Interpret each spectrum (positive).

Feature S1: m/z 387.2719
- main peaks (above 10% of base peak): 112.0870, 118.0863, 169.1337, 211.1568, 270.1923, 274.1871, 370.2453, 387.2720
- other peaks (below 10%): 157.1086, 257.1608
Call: Ion C17H35N6O4+, likely [M+H]+ of C17H34N6O4; structure open. Likely class: Polypeptides. Estimated probability 0.99. RT = 55 s.
Fragment ions: 387.2720 = precursor; 370.2453 = C17H32N5O4+ loss of NH3; 274.1871 = C11H24N5O3+ loss of C6H11NO; 270.1923 = C12H24N5O2+ loss of C5H11NO2; 257.1608 = C11H21N4O3+ loss of C6H14N2O; 169.1337 = C9H17N2O+; 157.1086 = C6H13N4O+; 118.0863 = C5H12NO2+; 112.0870 = C5H10N3+

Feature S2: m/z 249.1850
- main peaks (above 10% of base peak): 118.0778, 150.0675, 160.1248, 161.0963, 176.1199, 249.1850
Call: Composition C16H25O2+; not identified further. Estimated probability 0.96. RT = 17 s.
Fragment ions: 249.1850 = precursor; 176.1199 = C12H16O+•; 161.0963 = C11H13O+ loss of C5H12O; 160.1248 = C12H16+•; 150.0675 = C9H10O2+•; 118.0778 = C9H10+•

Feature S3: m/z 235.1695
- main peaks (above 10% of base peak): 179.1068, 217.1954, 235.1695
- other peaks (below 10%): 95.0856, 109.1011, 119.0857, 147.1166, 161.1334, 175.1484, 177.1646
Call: Ion C15H23O2+, likely [M+H]+ of C15H22O2; structure open. Estimated probability 0.95. RT = 4 s.
Fragment ions: 235.1695 = precursor; 179.1068 = C11H15O2+ loss of C4H8; 177.1646 = C13H21+ loss of C2H2O2; 175.1484 = C13H19+ loss of C2H4O2; 161.1334 = C12H17+ loss of C3H6O2; 147.1166 = C11H15+ loss of C4H8O2; 119.0857 = C9H11+ loss of C6H12O2; 109.1011 = C8H13+ loss of C7H10O2; 95.0856 = C7H11+ loss of C8H12O2
Ranked candidates for C15H22O2 [M+H]+: 3,5-Ditert-butyl-4-hydroxybenzaldehyde, CC(C)(C)c1cc(C=O)cc(C(C)(C)C)c1O: 47%; 3,5-Di-tert-butylsalicylaldehyde, CC(C)(C)c1cc(C=O)c(O)c(C(C)(C)C)c1: 7%; not listed: 46%

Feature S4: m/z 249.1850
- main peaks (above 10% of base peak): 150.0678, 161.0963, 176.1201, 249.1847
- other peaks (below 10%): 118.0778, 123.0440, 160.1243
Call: Composition C16H25O2+; not identified further. Estimated probability 0.96. RT = 27 s.
Fragment ions: 249.1847 = precursor; 176.1201 = C12H16O+•; 161.0963 = C11H13O+ loss of C5H12O; 150.0678 = C9H10O2+•; 123.0440 = C7H7O2+ loss of C9H18

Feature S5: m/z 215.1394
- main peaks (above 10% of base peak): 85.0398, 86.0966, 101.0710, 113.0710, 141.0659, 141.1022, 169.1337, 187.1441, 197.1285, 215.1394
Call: Ion C10H19N2O3+, likely [M+H]+ of C10H18N2O3; structure open. Estimated probability 0.94. RT = 50 s.
Fragment ions: 215.1394 = precursor; 197.1285 = C10H17N2O2+ loss of H2O; 187.1441 = C9H19N2O2+ loss of CO; 169.1337 = C9H17N2O+ loss of CH2O2; 141.1022 = C7H13N2O+ loss of C3H6O2; 141.0659 = C6H9N2O2+ loss of C4H10O; 113.0710 = C5H9N2O+ loss of C5H10O2; 101.0710 = C4H9N2O+ loss of C6H10O2; 86.0966 = C5H12N+ loss of C5H7NO3; 85.0398 = C3H5N2O+ loss of C7H14O2
Ranked candidates for C10H18N2O3 [M+H]+: CC(C)CC1NC(=O)C(C(C)O)NC1=O: 19%; 3-butan-2-yl-6-(1-hydroxyethyl)piperazine-2,5-dione, CCC(C)C1NC(=O)C(C(C)O)NC1=O (in silico): 5%; not listed: 76%

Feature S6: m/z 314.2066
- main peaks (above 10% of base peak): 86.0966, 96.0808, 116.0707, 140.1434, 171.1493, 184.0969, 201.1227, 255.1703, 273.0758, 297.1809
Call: Unknown. RT = 59 s

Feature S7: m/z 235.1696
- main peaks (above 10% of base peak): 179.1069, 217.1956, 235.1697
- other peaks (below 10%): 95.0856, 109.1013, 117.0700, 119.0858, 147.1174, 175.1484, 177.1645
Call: Ion C15H23O2+, likely [M+H]+ of C15H22O2; structure open. Estimated probability 0.96. RT = 9 s.
Fragment ions: 235.1697 = precursor; 179.1069 = C11H15O2+ loss of C4H8; 177.1645 = C13H21+ loss of C2H2O2; 175.1484 = C13H19+ loss of C2H4O2; 147.1174 = C11H15+ loss of C4H8O2; 119.0858 = C9H11+ loss of C6H12O2; 117.0700 = C9H9+ loss of C6H14O2; 109.1013 = C8H13+ loss of C7H10O2; 95.0856 = C7H11+ loss of C8H12O2
Ranked candidates for C15H22O2 [M+H]+: 3,5-Ditert-butyl-4-hydroxybenzaldehyde, CC(C)(C)c1cc(C=O)cc(C(C)(C)C)c1O: 48%; 3,5-Di-tert-butylsalicylaldehyde, CC(C)(C)c1cc(C=O)c(O)c(C(C)(C)C)c1: 7%; not listed: 45%

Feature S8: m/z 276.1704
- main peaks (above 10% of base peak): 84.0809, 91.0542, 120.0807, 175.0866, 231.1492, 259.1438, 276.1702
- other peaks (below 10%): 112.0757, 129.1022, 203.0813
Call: Composition C15H22N3O2+; not identified further. Likely class: Carboxylic acids and derivatives. Estimated probability 1.00. RT = 41 s.
Fragment ions: 276.1702 = precursor; 259.1438 = C15H19N2O2+ loss of NH3; 231.1492 = C14H19N2O+ loss of CH3NO; 203.0813 = C11H11N2O2+ loss of C4H11N; 175.0866 = C10H11N2O+ loss of C5H11NO; 129.1022 = C6H13N2O+ loss of C9H9NO; 120.0807 = C8H10N+ loss of C7H12N2O2; 112.0757 = C6H10NO+ loss of C9H12N2O; 91.0542 = C7H7+ loss of C8H15N3O2; 84.0809 = C5H10N+ loss of C10H12N2O2
Ranked candidates for C15H21N3O2 [M+H]+: 3-(4-aminobutyl)-6-benzylpiperazine-2,5-dione, NCCCCC1NC(=O)C(Cc2ccccc2)NC1=O: 41%; not listed: 59%

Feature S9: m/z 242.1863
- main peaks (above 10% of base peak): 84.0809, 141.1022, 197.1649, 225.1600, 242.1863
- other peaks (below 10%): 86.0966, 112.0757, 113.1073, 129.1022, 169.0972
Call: Ion C12H24N3O2+, likely [M+H]+ of C12H23N3O2; structure open. Estimated probability 0.74. RT = 38 s.
Fragment ions: 242.1863 = precursor; 225.1600 = C12H21N2O2+ loss of NH3; 197.1649 = C11H21N2O+ loss of CH3NO; 169.0972 = C8H13N2O2+ loss of C4H11N; 141.1022 = C7H13N2O+ loss of C5H11NO; 129.1022 = C6H13N2O+ loss of C6H11NO; 113.1073 = C6H13N2+ loss of C6H11NO2; 112.0757 = C6H10NO+ loss of C6H14N2O; 86.0966 = C5H12N+ loss of C7H12N2O2; 84.0809 = C5H10N+ loss of C7H14N2O2
Ranked candidates for C12H23N3O2 [M+H]+: 3-(4-aminobutyl)-6-(2-methylpropyl)piperazine-2,5-dione, CC(C)CC1NC(=O)C(CCCCN)NC1=O: 40%; 3-(4-aminobutyl)-6-[(2S)-butan-2-yl]piperazine-2,5-dione, CCC(C)C1NC(=O)C(CCCCN)NC1=O (in silico): 10%; not listed: 50%

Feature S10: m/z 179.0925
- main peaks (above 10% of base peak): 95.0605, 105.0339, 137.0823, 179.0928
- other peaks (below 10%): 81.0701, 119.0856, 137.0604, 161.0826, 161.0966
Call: Composition C8H11N4O+; not identified further. Estimated probability 1.00. RT = 17 s.
Fragment ions: 179.0928 = precursor; 161.0826 = C8H9N4+ loss of H2O; 137.0823 = C6H9N4+ loss of C2H2O; 95.0605 = C5H7N2+ loss of C3H4N2O; 81.0701 = C6H9+ loss of C2H2N4O

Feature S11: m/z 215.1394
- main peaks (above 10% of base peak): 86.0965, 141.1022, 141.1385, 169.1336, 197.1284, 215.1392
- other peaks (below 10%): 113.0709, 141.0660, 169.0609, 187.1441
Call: Composition C10H19N2O3+; not identified further. Estimated probability 1.00. RT = 44 s.
Fragment ions: 215.1392 = precursor; 197.1284 = C10H17N2O2+ loss of H2O; 187.1441 = C9H19N2O2+ loss of CO; 169.1336 = C9H17N2O+ loss of CH2O2; 141.1385 = C8H17N2+ loss of C2H2O3; 141.1022 = C7H13N2O+ loss of C3H6O2; 141.0660 = C6H9N2O2+ loss of C4H10O; 113.0709 = C5H9N2O+ loss of C5H10O2; 86.0965 = C5H12N+ loss of C5H7NO3

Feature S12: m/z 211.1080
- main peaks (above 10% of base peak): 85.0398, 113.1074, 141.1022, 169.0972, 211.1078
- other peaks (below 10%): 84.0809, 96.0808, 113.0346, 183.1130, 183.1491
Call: Composition C10H15N2O3+; not identified further. Likely class: Carboxylic acids and derivatives. Possibly formed in the source. Estimated probability 0.96. RT = 53 s.
Fragment ions: 211.1078 = precursor; 183.1130 = C9H15N2O2+ loss of CO; 169.0972 = C8H13N2O2+ loss of C2H2O; 141.1022 = C7H13N2O+ loss of C3H2O2; 113.1074 = C6H13N2+ loss of C4H2O3; 113.0346 = C4H5N2O2+ loss of C6H10O; 96.0808 = C6H10N+ loss of C4H5NO3; 85.0398 = C3H5N2O+ loss of C7H10O2; 84.0809 = C5H10N+ loss of C5H5NO3

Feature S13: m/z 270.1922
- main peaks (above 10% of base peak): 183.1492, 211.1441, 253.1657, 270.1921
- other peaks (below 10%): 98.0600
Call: Composition C12H24N5O2+; not identified further. Likely class: Carboxylic acids and derivatives. Estimated probability 1.00. RT = 52 s.
Fragment ions: 270.1921 = precursor; 253.1657 = C12H21N4O2+ loss of NH3; 211.1441 = C11H19N2O2+ loss of CH5N3; 183.1492 = C10H19N2O+ loss of C2H5N3O; 98.0600 = C5H8NO+ loss of C7H16N4O

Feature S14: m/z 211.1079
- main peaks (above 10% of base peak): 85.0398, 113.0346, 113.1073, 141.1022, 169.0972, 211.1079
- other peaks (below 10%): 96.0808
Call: Composition C10H15N2O3+; not identified further. Likely class: Carboxylic acids and derivatives. Estimated probability 0.94. RT = 47 s.
Fragment ions: 211.1079 = precursor; 169.0972 = C8H13N2O2+ loss of C2H2O; 141.1022 = C7H13N2O+ loss of C3H2O2; 113.1073 = C6H13N2+ loss of C4H2O3; 113.0346 = C4H5N2O2+ loss of C6H10O; 96.0808 = C6H10N+ loss of C4H5NO3; 85.0398 = C3H5N2O+ loss of C7H10O2

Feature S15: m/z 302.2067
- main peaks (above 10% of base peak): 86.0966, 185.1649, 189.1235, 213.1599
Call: Ion C14H28N3O4+, likely [M+H]+ of C14H27N3O4; structure open. Likely class: Polypeptides. Estimated probability 0.98. RT = 50 s.
Fragment ions: 213.1599 = C11H21N2O2+ loss of C3H7NO2; 189.1235 = C8H17N2O3+ loss of C6H11NO; 185.1649 = C10H21N2O+ loss of C4H7NO3; 86.0966 = C5H12N+

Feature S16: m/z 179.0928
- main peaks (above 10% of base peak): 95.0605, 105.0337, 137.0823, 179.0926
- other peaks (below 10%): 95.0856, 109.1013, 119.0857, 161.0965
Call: Composition C8H11N4O+; not identified further. Estimated probability 1.00. RT = 11 s.
Fragment ions: 179.0926 = precursor; 137.0823 = C6H9N4+ loss of C2H2O; 95.0605 = C5H7N2+ loss of C3H4N2O

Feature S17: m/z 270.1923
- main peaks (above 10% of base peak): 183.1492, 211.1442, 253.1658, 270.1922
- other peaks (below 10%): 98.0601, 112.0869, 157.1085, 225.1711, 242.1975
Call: Composition C12H24N5O2+; not identified further. Likely class: Carboxylic acids and derivatives. Estimated probability 1.00. RT = 47 s.
Fragment ions: 270.1922 = precursor; 253.1658 = C12H21N4O2+ loss of NH3; 242.1975 = C11H24N5O+ loss of CO; 225.1711 = C11H21N4O+ loss of CH3NO; 211.1442 = C11H19N2O2+ loss of CH5N3; 183.1492 = C10H19N2O+ loss of C2H5N3O; 157.1085 = C6H13N4O+ loss of C6H11NO; 112.0869 = C5H10N3+ loss of C7H14N2O2; 98.0601 = C5H8NO+ loss of C7H16N4O

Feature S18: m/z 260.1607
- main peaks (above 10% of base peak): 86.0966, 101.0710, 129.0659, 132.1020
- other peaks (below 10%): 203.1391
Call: Ion C11H22N3O4+, likely [M+H]+ of C11H21N3O4; structure open. Likely class: Carboxylic acids and derivatives. Estimated probability 0.99. RT = 49 s.
Fragment ions: 203.1391 = C9H19N2O3+ loss of C2H3NO; 132.1020 = C6H14NO2+ loss of C5H8N2O2; 129.0659 = C5H9N2O2+ loss of C6H13NO2; 101.0710 = C4H9N2O+ loss of C7H13NO3; 86.0966 = C5H12N+ loss of C6H10N2O4

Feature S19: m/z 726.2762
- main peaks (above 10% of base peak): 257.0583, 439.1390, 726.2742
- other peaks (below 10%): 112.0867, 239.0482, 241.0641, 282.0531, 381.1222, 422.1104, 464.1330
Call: Unknown. RT = 54 s

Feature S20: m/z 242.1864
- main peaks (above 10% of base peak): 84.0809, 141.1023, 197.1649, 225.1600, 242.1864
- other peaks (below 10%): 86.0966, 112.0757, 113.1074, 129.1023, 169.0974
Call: Ion C12H24N3O2+, likely [M+H]+ of C12H23N3O2; structure open. Estimated probability 0.74. RT = 44 s.
Fragment ions: 242.1864 = precursor; 225.1600 = C12H21N2O2+ loss of NH3; 197.1649 = C11H21N2O+ loss of CH3NO; 169.0974 = C8H13N2O2+ loss of C4H11N; 141.1023 = C7H13N2O+ loss of C5H11NO; 129.1023 = C6H13N2O+ loss of C6H11NO; 113.1074 = C6H13N2+ loss of C6H11NO2; 112.0757 = C6H10NO+ loss of C6H14N2O; 86.0966 = C5H12N+ loss of C7H12N2O2; 84.0809 = C5H10N+ loss of C7H14N2O2
Ranked candidates for C12H23N3O2 [M+H]+: 3-(4-aminobutyl)-6-(2-methylpropyl)piperazine-2,5-dione, CC(C)CC1NC(=O)C(CCCCN)NC1=O: 40%; 3-(4-aminobutyl)-6-[(2S)-butan-2-yl]piperazine-2,5-dione, CCC(C)C1NC(=O)C(CCCCN)NC1=O (in silico): 10%; not listed: 50%

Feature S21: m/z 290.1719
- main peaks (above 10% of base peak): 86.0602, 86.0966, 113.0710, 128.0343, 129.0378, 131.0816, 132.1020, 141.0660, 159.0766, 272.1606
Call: Ion C12H24N3O5+, likely [M+H]+ of C12H23N3O5; structure open. Likely class: Carboxylic acids and derivatives. Estimated probability 0.98. RT = 48 s.
Fragment ions: 272.1606 = C12H22N3O4+ loss of H2O; 159.0766 = C6H11N2O3+ loss of C6H13NO2; 141.0660 = C6H9N2O2+ loss of C6H15NO3; 132.1020 = C6H14NO2+ loss of C6H10N2O3; 131.0816 = C5H11N2O2+ loss of C7H13NO3; 128.0343 = C5H6NO3+ loss of C7H18N2O2; 113.0710 = C5H9N2O+ loss of C7H15NO4; 86.0966 = C5H12N+; 86.0602 = C4H8NO+
Ranked candidates for C12H23N3O5 [M+H]+: Gly-Thr-Leu, CC(C)CC(NC(=O)C(NC(=O)CN)C(C)O)C(=O)O: 12%; Ser-Ala-Leu, CC(C)CC(NC(=O)C(C)NC(=O)C(N)CO)C(=O)O: 3%; not listed: 85%

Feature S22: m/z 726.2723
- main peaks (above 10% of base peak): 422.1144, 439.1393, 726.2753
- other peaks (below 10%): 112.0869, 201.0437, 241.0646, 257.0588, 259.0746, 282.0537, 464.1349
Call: No confident match or formula. RT = 57 s

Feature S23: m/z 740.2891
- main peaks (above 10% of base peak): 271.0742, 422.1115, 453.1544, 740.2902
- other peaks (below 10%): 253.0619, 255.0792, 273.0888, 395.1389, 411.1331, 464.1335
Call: Not annotated. RT = 52 s

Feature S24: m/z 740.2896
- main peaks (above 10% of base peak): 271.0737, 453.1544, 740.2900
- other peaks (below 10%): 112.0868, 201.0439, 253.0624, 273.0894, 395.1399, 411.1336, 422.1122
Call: No confident match or formula. RT = 40 s

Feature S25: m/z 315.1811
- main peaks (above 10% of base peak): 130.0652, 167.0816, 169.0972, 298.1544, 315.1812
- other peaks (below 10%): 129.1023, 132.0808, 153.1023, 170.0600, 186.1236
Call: Tentative composition C17H23N4O2+. Estimated probability 0.77. RT = 55 s.
Fragment ions: 315.1812 = precursor; 298.1544 = C17H20N3O2+ loss of NH3; 186.1236 = C8H16N3O2+ loss of C9H7N; 170.0600 = C11H8NO+ loss of C6H15N3O; 169.0972 = C8H13N2O2+ loss of C9H10N2; 167.0816 = C8H11N2O2+ loss of C9H12N2; 153.1023 = C8H13N2O+ loss of C9H10N2O; 132.0808 = C9H10N+ loss of C8H13N3O2; 130.0652 = C9H8N+ loss of C8H15N3O2; 129.1023 = C6H13N2O+ loss of C11H10N2O

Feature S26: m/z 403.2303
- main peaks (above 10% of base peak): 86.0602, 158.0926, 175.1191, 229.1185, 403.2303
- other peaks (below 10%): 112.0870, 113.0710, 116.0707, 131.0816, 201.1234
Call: Ion C16H31N6O6+, likely [M+H]+ of C16H30N6O6; structure open. Estimated probability 0.96. RT = 39 s.
Fragment ions: 403.2303 = precursor; 229.1185 = C10H17N2O4+ loss of C6H14N4O2; 201.1234 = C9H17N2O3+; 175.1191 = C6H15N4O2+; 158.0926 = C6H12N3O2+; 131.0816 = C5H11N2O2+; 116.0707 = C5H10NO2+; 113.0710 = C5H9N2O+; 112.0870 = C5H10N3+; 86.0602 = C4H8NO+

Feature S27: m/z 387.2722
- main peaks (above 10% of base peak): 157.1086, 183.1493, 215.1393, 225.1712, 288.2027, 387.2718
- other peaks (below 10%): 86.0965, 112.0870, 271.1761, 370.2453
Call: Ion C17H35N6O4+, likely [M+H]+ of C17H34N6O4; structure open. Estimated probability 0.96. RT = 43 s.
Fragment ions: 387.2718 = precursor; 370.2453 = C17H32N5O4+ loss of NH3; 288.2027 = C12H26N5O3+ loss of C5H9NO; 271.1761 = C12H23N4O3+ loss of C5H12N2O; 225.1712 = C11H21N4O+ loss of C6H14N2O3; 215.1393 = C10H19N2O3+ loss of C7H16N4O; 183.1493 = C10H19N2O+; 157.1086 = C6H13N4O+; 112.0870 = C5H10N3+; 86.0965 = C5H12N+

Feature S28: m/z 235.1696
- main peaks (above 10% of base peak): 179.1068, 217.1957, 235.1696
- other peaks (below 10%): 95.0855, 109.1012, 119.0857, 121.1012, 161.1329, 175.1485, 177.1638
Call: Ion C15H23O2+, likely [M+H]+ of C15H22O2; structure open. Estimated probability 0.94. RT = 25 s.
Fragment ions: 235.1696 = precursor; 179.1068 = C11H15O2+ loss of C4H8; 177.1638 = C13H21+ loss of C2H2O2; 175.1485 = C13H19+ loss of C2H4O2; 161.1329 = C12H17+ loss of C3H6O2; 121.1012 = C9H13+ loss of C6H10O2; 119.0857 = C9H11+ loss of C6H12O2; 109.1012 = C8H13+ loss of C7H10O2; 95.0855 = C7H11+ loss of C8H12O2
Ranked candidates for C15H22O2 [M+H]+: 3,5-Ditert-butyl-4-hydroxybenzaldehyde, CC(C)(C)c1cc(C=O)cc(C(C)(C)C)c1O: 47%; 3,5-Di-tert-butylsalicylaldehyde, CC(C)(C)c1cc(C=O)c(O)c(C(C)(C)C)c1: 7%; not listed: 46%

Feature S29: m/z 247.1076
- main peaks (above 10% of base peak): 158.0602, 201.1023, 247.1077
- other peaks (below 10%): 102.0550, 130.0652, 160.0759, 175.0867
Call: Ion C13H15N2O3+, likely [M+H]+ of C13H14N2O3; structure open. Likely class: Carboxylic acids and derivatives. Estimated probability 0.86. RT = 59 s.
Fragment ions: 247.1077 = precursor; 201.1023 = C12H13N2O+ loss of CH2O2; 175.0867 = C10H11N2O+ loss of C3H4O2; 160.0759 = C10H10NO+ loss of C3H5NO2; 158.0602 = C10H8NO+ loss of C3H7NO2; 130.0652 = C9H8N+ loss of C4H7NO3; 102.0550 = C4H8NO2+ loss of C9H7NO

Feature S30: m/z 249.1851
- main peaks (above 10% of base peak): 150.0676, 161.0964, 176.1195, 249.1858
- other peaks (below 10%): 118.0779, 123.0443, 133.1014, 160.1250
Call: Composition C16H25O2+; not identified further. Estimated probability 0.96. RT = 6 s.
Fragment ions: 249.1858 = precursor; 176.1195 = C12H16O+•; 161.0964 = C11H13O+ loss of C5H12O; 150.0676 = C9H10O2+•; 133.1014 = C10H13+ loss of C6H12O2; 123.0443 = C7H7O2+ loss of C9H18

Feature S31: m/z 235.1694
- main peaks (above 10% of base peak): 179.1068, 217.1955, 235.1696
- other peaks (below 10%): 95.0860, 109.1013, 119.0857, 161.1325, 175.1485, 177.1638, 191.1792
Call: Ion C15H23O2+, likely [M+H]+ of C15H22O2; structure open. Estimated probability 0.96. RT = 14 s.
Fragment ions: 235.1696 = precursor; 191.1792 = C14H23+ loss of CO2; 179.1068 = C11H15O2+ loss of C4H8; 177.1638 = C13H21+ loss of C2H2O2; 175.1485 = C13H19+ loss of C2H4O2; 161.1325 = C12H17+ loss of C3H6O2; 119.0857 = C9H11+ loss of C6H12O2; 109.1013 = C8H13+ loss of C7H10O2; 95.0860 = C7H11+ loss of C8H12O2
Ranked candidates for C15H22O2 [M+H]+: 3,5-Ditert-butyl-4-hydroxybenzaldehyde, CC(C)(C)c1cc(C=O)cc(C(C)(C)C)c1O: 48%; 3,5-Di-tert-butylsalicylaldehyde, CC(C)(C)c1cc(C=O)c(O)c(C(C)(C)C)c1: 7%; not listed: 45%

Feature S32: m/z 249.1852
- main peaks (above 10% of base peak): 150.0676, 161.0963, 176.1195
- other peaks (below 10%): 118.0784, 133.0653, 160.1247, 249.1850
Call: Composition C16H25O2+; not identified further. Estimated probability 0.96. RT = 11 s.
Fragment ions: 249.1850 = precursor; 176.1195 = C12H16O+•; 161.0963 = C11H13O+ loss of C5H12O; 150.0676 = C9H10O2+•; 133.0653 = C9H9O+ loss of C7H16O

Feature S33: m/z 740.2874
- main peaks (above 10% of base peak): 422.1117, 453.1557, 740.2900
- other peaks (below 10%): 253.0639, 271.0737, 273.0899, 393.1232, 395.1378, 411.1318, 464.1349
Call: Unassigned. RT = 57 s

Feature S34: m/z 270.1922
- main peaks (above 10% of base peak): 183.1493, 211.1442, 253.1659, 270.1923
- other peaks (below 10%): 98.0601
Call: Composition C12H24N5O2+; not identified further. Likely class: Carboxylic acids and derivatives. Estimated probability 1.00. RT = 58 s.
Fragment ions: 270.1923 = precursor; 253.1659 = C12H21N4O2+ loss of NH3; 211.1442 = C11H19N2O2+ loss of CH5N3; 183.1493 = C10H19N2O+ loss of C2H5N3O; 98.0601 = C5H8NO+ loss of C7H16N4O

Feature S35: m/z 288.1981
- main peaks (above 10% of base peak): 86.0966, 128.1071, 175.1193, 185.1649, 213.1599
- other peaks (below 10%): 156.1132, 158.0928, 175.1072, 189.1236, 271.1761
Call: Unknown. RT = 40 s

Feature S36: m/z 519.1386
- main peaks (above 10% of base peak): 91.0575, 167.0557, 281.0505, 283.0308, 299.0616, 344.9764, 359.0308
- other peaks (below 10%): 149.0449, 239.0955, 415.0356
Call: Unassigned. RT = 26 s

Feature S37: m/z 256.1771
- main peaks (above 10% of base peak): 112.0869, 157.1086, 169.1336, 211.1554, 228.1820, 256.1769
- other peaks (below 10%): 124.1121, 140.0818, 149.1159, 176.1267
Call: Tentative composition C11H22N5O2+. Likely class: Carboxylic acids and derivatives. Estimated probability 0.66. RT = 53 s.
Fragment ions: 256.1769 = precursor; 228.1820 = C10H22N5O+ loss of CO; 211.1554 = C10H19N4O+ loss of CH3NO; 169.1336 = C9H17N2O+ loss of C2H5N3O; 157.1086 = C6H13N4O+ loss of C5H9NO; 140.0818 = C6H10N3O+ loss of C5H12N2O; 124.1121 = C8H14N+ loss of C3H8N4O2; 112.0869 = C5H10N3+ loss of C6H12N2O2

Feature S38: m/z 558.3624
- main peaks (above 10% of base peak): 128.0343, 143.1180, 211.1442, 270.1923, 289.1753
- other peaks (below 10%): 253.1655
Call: Unassigned. RT = 52 s

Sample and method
Organism or sample type: Amycolatopsis
Acquired on: Q-Exactive
Preparation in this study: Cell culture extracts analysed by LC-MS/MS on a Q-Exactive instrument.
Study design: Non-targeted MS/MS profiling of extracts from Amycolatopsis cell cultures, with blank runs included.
Method: Q-Exactive LC-MS/MS
Material: cell culture extract
Dataset: Amycolatopsis Extracts
